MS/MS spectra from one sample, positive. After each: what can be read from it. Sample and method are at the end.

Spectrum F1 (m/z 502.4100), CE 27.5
STRONG at m/z 67.055 [C5H7+], 109.101 [C8H13+], 229.143 [C12H21O4+], 313.273 [C19H37O3+], 467.373 [C28H51O5+], 57.071 [C4H9+], 71.086 [C5H11+], 81.070 [C6H9+], 57.034 [C3H5O+], 95.086 [C7H11+].
MEDIUM at m/z 173.117 [C9H17O3+], 83.086 [C6H11+], 85.102 [C6H13+], 69.071 [C5H9+].
Interpretation: Best ion formula, uncertain: C28H56NO6+.

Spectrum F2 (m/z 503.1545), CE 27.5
STRONG at m/z 107.049 [C7H7O+].
MEDIUM at m/z 85.029 [C4H5O2+], 149.060 [C9H9O2+], 255.101 [C16H15O3+], 121.065 [C8H9O+], 87.008 [C3H3O3+], 81.034 [C5H5O+].
WEAK at m/z 127.039 [C6H7O3+], 69.034 [C4H5O+], 97.029 [C5H5O2+], 109.029.
Interpretation: Best ion formula, uncertain: C25H27O11+. Estimated probability 0.87.

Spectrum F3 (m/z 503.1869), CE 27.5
STRONG at m/z 207.076 [C10H11N2O3+], 341.134 [C15H21N2O7+], 81.034 [C5H5O+], 323.123 [C15H19N2O6+], 69.034 [C4H5O+].
MEDIUM at m/z 85.029 [C4H5O2+], 153.018 [C7H5O4+], 97.029 [C5H5O2+], 161.071 [C9H9N2O+], 189.065 [C10H9N2O2+], 99.044 [C5H7O2+], 71.050 [C4H7O+], 191.081 [C10H11N2O2+], 163.086 [C9H11N2O+].
Interpretation: Likely formula C21H30N2O12 ([M+H]+, ion C21H31N2O12+). Estimated probability 0.91.

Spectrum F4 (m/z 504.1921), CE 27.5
STRONG at m/z 85.029 [C4H5O2+], 71.050 [C4H7O+], 83.050 [C5H7O+], 305.086.
MEDIUM at m/z 111.044 [C6H7O2+], 129.054 [C6H9O3+], 57.034 [C3H5O+], 259.081 [C11H15O7+], 97.029 [C5H5O2+], 147.065 [C6H11O4+], 241.069, 71.013 [C3H3O2+], 171.065 [C8H11O4+], 69.034 [C4H5O+].
Interpretation: Likely formula C18H30O15 ([M+NH4]+, ion C18H34NO15+). Estimated probability 0.98.

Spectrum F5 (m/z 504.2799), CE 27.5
STRONG at m/z 93.070 [C7H9+], 81.070 [C6H9+], 105.070 [C8H9+], 107.086 [C8H11+], 109.101 [C8H13+], 95.086 [C7H11+], 119.085 [C9H11+], 91.054 [C7H7+], 147.117 [C11H15+], 135.117 [C10H15+], 67.055 [C5H7+], 69.071 [C5H9+], 133.101 [C10H13+], 121.101 [C9H13+].
Interpretation: Likely formula C24H38O10 ([M+NH4]+, ion C24H42NO10+). Estimated probability 0.98.

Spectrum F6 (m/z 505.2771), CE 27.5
STRONG at m/z 505.276 [C26H42NaO8+ (precursor)].
MEDIUM at m/z 93.070 [C7H9+], 67.055 [C5H7+].
WEAK at m/z 79.055 [C6H7+], 221.114 [C11H18NaO3+], 307.152 [C15H24NaO5+], 81.070 [C6H9+], 105.070 [C8H9+], 91.055 [C7H7+], 81.034 [C5H5O+], 85.029 [C4H5O2+], 95.049 [C6H7O+], 251.126 [C12H20NaO4+], 95.086 [C7H11+].
Interpretation: Likely formula C26H42O8 ([M+Na]+, ion C26H42NaO8+). Estimated probability 0.94.

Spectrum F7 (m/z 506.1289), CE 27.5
STRONG at m/z 138.055 [C7H8NO2+], 144.065 [C6H10NO3+], 126.055 [C6H8NO2+].
MEDIUM at m/z 96.045 [C5H6NO+], 204.087 [C8H14NO5+], 303.049 [C15H11O7+], 84.045 [C4H6NO+], 168.065 [C8H10NO3+], 186.076 [C8H12NO4+], 98.060 [C5H8NO+], 97.029 [C5H5O2+], 109.029 [C6H5O2+].
WEAK at m/z 81.034 [C5H5O+], 69.034.
Interpretation: Ion formula C23H24NO12+; adduct and structure open. Class: Flavonoids. Estimated probability 1.00.

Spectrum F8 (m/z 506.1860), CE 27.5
STRONG at m/z 147.044 [C9H7O2+], 165.054 [C9H9O3+].
MEDIUM at m/z 119.049 [C8H7O+], 85.029 [C4H5O2+].
WEAK at m/z 91.055 [C7H7+], 69.034, 97.029, 98.976, 266.114.
Interpretation: Likely formula C21H28O13 ([M+NH4]+, ion C21H32NO13+). Class: Cinnamic acids and derivatives. Estimated probability 0.99.
Chance of each structure for C21H28O13 [M+NH4]+: O=C(C=Cc1ccc(OC2OC(CO)C(O)C(O)C2O)cc1)OC1OC(CO)C(O)C(O)C1O (in silico), p=0.20; something else, p=0.80

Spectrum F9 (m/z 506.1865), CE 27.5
STRONG at m/z 147.044 [C9H7O2+], 165.054 [C9H9O3+].
MEDIUM at m/z 85.029 [C4H5O2+], 119.049 [C8H7O+], 182.049.
WEAK at m/z 97.029 [C5H5O2+], 69.034, 91.055.
Interpretation: Likely formula C21H28O13 ([M+NH4]+, ion C21H32NO13+). Class: Cinnamic acids and derivatives. Estimated probability 1.00.
Chance of each structure for C21H28O13 [M+NH4]+: O=C(C=Cc1ccc(OC2OC(CO)C(O)C(O)C2O)cc1)OC1OC(CO)C(O)C(O)C1O (in silico), p=0.20; something else, p=0.80

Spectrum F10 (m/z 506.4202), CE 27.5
STRONG at m/z 207.101 [C12H15O3+], 165.091 [C10H13O2+].
MEDIUM at m/z 147.080 [C10H11O+], 69.071 [C5H9+], 137.097 [C9H13O+].
WEAK at m/z 95.086 [C7H11+], 109.102 [C8H13+], 81.070, 119.085, 471.384.
Interpretation: Ion formula C31H56NO4+; adduct and structure open. Class: Prenol lipids. Estimated probability 1.00.

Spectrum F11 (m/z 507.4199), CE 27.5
STRONG at m/z 81.070 [C6H9+], 107.086 [C8H11+], 93.070 [C7H9+], 95.086 [C7H11+], 105.070 [C8H9+], 119.086 [C9H11+], 121.101 [C9H13+], 109.101 [C8H13+], 79.055 [C6H7+], 67.055 [C5H7+], 145.101 [C11H13+], 133.101 [C10H13+], 91.055 [C7H7+], 69.070 [C5H9+].
Interpretation: Level 4: C35H55O2+.

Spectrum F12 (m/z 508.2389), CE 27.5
STRONG at m/z 165.091 [C10H13O2+], 85.029 [C4H5O2+], 71.050 [C4H7O+].
MEDIUM at m/z 207.101 [C12H15O3+], 195.101 [C11H15O3+], 183.101 [C10H15O3+], 105.070 [C8H9+], 129.055 [C6H9O3+], 57.034 [C3H5O+], 135.080 [C9H11O+], 293.138, 275.127 [C16H19O4+], 83.050 [C5H7O+].
WEAK at m/z 147.065 [C6H11O4+].
Interpretation: Likely formula C22H34O12 ([M+NH4]+, ion C22H38NO12+). Estimated probability 0.99.

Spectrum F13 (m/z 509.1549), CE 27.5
STRONG at m/z 135.044 [C8H7O2+], 123.044 [C7H7O2+], 139.039 [C7H7O3+], 111.044 [C6H7O2+], 151.039 [C8H7O3+], 289.070 [C15H13O6+], 271.060 [C15H11O5+].
MEDIUM at m/z 163.039 [C9H7O3+], 204.065 [C11H10NO3+], 162.055 [C9H8NO2+], 292.096 [C18H14NO3+], 127.039 [C6H7O3+], 149.023 [C8H5O3+], 93.034 [C6H5O+].
Interpretation: Likely formula C26H24N2O9 ([M+H]+, ion C26H25N2O9+). Estimated probability 0.92.

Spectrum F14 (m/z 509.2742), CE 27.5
STRONG at m/z 81.070 [C6H9+], 67.055 [C5H7+], 95.086 [C7H11+], 79.055 [C6H7+], 55.055 [C4H7+], 93.070 [C7H9+], 91.055 [C7H7+], 105.070 [C8H9+], 107.086 [C8H11+], 509.271 [C27H41O9+ (precursor)], 55.019 [C3H3O+], 109.101 [C8H13+], 69.071 [C5H9+], 83.050 [C5H7O+].
Interpretation: Ion formula C27H41O9+; adduct and structure open. Estimated probability 0.93.

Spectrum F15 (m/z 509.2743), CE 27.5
STRONG at m/z 81.070 [C6H9+], 67.055 [C5H7+], 79.055 [C6H7+], 93.070 [C7H9+], 55.055 [C4H7+], 91.055 [C7H7+], 509.274 [C27H41O9+ (precursor)], 55.019 [C3H3O+], 105.070 [C8H9+], 95.086 [C7H11+], 107.049 [C7H7O+], 95.050 [C6H7O+], 83.050 [C5H7O+], 107.086 [C8H11+].
Interpretation: Ion formula C27H41O9+; adduct and structure open. Estimated probability 0.93.

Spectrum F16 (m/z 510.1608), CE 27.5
STRONG at m/z 91.055 [C7H7+], 85.029 [C4H5O2+].
MEDIUM at m/z 97.029 [C5H5O2+], 87.008 [C3H3O3+], 81.034 [C5H5O+], 127.039 [C6H7O3+], 335.091 [C20H15O5+], 109.029 [C6H5O2+], 69.034 [C4H5O+], 269.080 [C16H13O4+], 353.101 [C20H17O6+], 167.034 [C8H7O4+].
WEAK at m/z 105.018 [C3H5O4+], 99.044 [C5H7O2+].
Interpretation: Likely formula C23H24O12 ([M+NH4]+, ion C23H28NO12+). Class: Organooxygen compounds. Estimated probability 0.97.

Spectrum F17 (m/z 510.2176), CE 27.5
STRONG at m/z 151.075 [C9H11O2+].
MEDIUM at m/z 169.086 [C9H13O3+], 85.029 [C4H5O2+].
WEAK at m/z 93.070, 91.055.
Interpretation: Likely formula C21H32O13 ([M+NH4]+, ion C21H36NO13+). Estimated probability 0.96.

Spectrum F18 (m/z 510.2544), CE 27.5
STRONG at m/z 209.153 [C13H21O2+], 133.101 [C10H13+], 227.164 [C13H23O3+], 85.029 [C4H5O2+], 191.143 [C13H19O+], 107.086 [C8H11+], 121.101 [C9H13+], 55.055 [C4H7+], 123.081 [C8H11O+], 109.101 [C8H13+], 173.132 [C13H17+], 93.070 [C7H9+], 149.132 [C11H17+], 151.111 [C10H15O+].
Interpretation: Likely formula C22H36O12 ([M+NH4]+, ion C22H40NO12+). Estimated probability 0.92.

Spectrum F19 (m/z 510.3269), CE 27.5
STRONG at m/z 60.045 [C2H6NO+], 510.327 [C24H48NO10+ (precursor)], 348.274 [C18H38NO5+], 330.264 [C18H36NO4+], 85.029 [C4H5O2+].
MEDIUM at m/z 81.070 [C6H9+], 67.055 [C5H7+], 121.101 [C9H13+], 93.070 [C7H9+], 71.050 [C4H7O+], 95.086 [C7H11+], 91.055 [C7H7+], 107.086 [C8H11+], 79.055 [C6H7+].
Interpretation: Likely formula C24H47NO10 ([M+H]+, ion C24H48NO10+). Class: Fatty Acyls. Estimated probability 0.98.

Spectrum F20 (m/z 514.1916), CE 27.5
STRONG at m/z 169.049 [C8H9O4+], 137.060 [C8H9O2+].
MEDIUM at m/z 147.044 [C9H7O2+].
WEAK at m/z 85.029 [C4H5O2+], 154.026, 335.112 [C17H19O7+], 151.039.
Interpretation: Likely formula C23H28O12 ([M+NH4]+, ion C23H32NO12+). Class: Flavonoids. Estimated probability 0.99.

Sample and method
Organism listed for the study: Cercis glabra
MS platform: Q Exactive
Title: Reference metabolome of Cercis glabra, several tissues, redundant spectra removed
